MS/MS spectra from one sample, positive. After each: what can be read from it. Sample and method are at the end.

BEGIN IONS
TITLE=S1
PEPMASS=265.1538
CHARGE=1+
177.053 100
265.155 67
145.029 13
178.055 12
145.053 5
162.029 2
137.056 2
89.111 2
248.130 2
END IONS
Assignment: C14H20N2O3, seen as [M+H]+; assigned to Feruloylputrescine, COc1cc(C=CC(=O)NCCCCN)ccc1O. Class: Cinnamic acids and derivatives. Eluted at 89 s.
Possible structures for C14H20N2O3 [M+H]+ (probability): Feruloylputrescine, COc1cc(C=CC(=O)NCCCCN)ccc1O: 0.98; other: 0.02
Peak assignments: 145.029 C9H5O2+; 177.053 C10H9O3+ feruloyl acylium; 265.155 precursor

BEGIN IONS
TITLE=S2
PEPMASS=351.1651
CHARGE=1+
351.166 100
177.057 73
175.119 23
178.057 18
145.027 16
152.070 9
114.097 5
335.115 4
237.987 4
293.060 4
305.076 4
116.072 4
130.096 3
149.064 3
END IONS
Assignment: Likely formula C16H22N4O5 ([M+H]+, ion C16H23N4O5+). Class: Carboxylic acids and derivatives. Eluted at 84 s.
Possible structures for C16H22N4O5 [M+H]+ (probability): COc1cc(C=CC(=O)NC(CCCNC(=N)N)C(=O)O)ccc1O (in silico): 0.20; COc1ccc(C=CC(=O)NC(CCCN=C(N)N)C(=O)O)cc1O: 0.06; other: 0.74
Peak assignments: 130.096 C5H12N3O+; 152.070 C8H10NO2+; 175.119 C6H15N4O2+; 351.166 precursor

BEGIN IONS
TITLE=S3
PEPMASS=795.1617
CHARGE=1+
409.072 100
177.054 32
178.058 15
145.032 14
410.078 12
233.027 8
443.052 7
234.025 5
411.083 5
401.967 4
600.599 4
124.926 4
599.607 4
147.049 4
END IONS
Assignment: Ion formula C32H36NaO22+; adduct and structure open. Class: Organooxygen compounds. Eluted at 88 s.
Peak assignments: 177.054 C10H9O3+; 443.052 C10H19O19+

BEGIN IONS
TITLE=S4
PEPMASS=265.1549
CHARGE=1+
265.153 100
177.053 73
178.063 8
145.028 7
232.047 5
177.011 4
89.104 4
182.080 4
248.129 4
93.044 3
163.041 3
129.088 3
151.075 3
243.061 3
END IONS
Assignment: C14H20N2O3, seen as [M+H]+; assigned to Feruloylputrescine, COc1cc(C=CC(=O)NCCCCN)ccc1O. Class: Cinnamic acids and derivatives. Eluted at 81 s.
Possible structures for C14H20N2O3 [M+H]+ (probability): Feruloylputrescine, COc1cc(C=CC(=O)NCCCCN)ccc1O: 0.93; other: 0.07
Peak assignments: 93.044 C5H5N2+; 145.028 C9H5O2+; 151.075 C9H11O2+; 177.053 C10H9O3+ feruloyl acylium; 182.080 C9H12NO3+ (C5H9N lost); 248.129 C14H18NO3+ (NH3 lost); 265.153 precursor

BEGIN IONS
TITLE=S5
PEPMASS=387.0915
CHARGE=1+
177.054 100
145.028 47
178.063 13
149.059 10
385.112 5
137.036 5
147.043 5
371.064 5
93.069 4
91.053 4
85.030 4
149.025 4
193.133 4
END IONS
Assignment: Likely formula C16H18O11 ([M+H]+, ion C16H19O11+). Eluted at 87 s.
Possible structures for C16H18O11 [M+H]+ (probability): O-Feruloylgalactaric acid, COc1cc(C=CC(=O)OC(C(=O)O)C(O)C(O)C(O)C(=O)O)ccc1O: 0.30; other: 0.70
Peak assignments: 91.053 C7H7+; 93.069 C7H9+; 145.028 C9H5O2+; 147.043 C9H7O2+; 149.059 C9H9O2+; 177.054 C10H9O3+

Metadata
Organism or sample type: Citrus sinensis
Instrument: maXis 4G
This injection: extract: ethanol (100%); material: leaf
Study: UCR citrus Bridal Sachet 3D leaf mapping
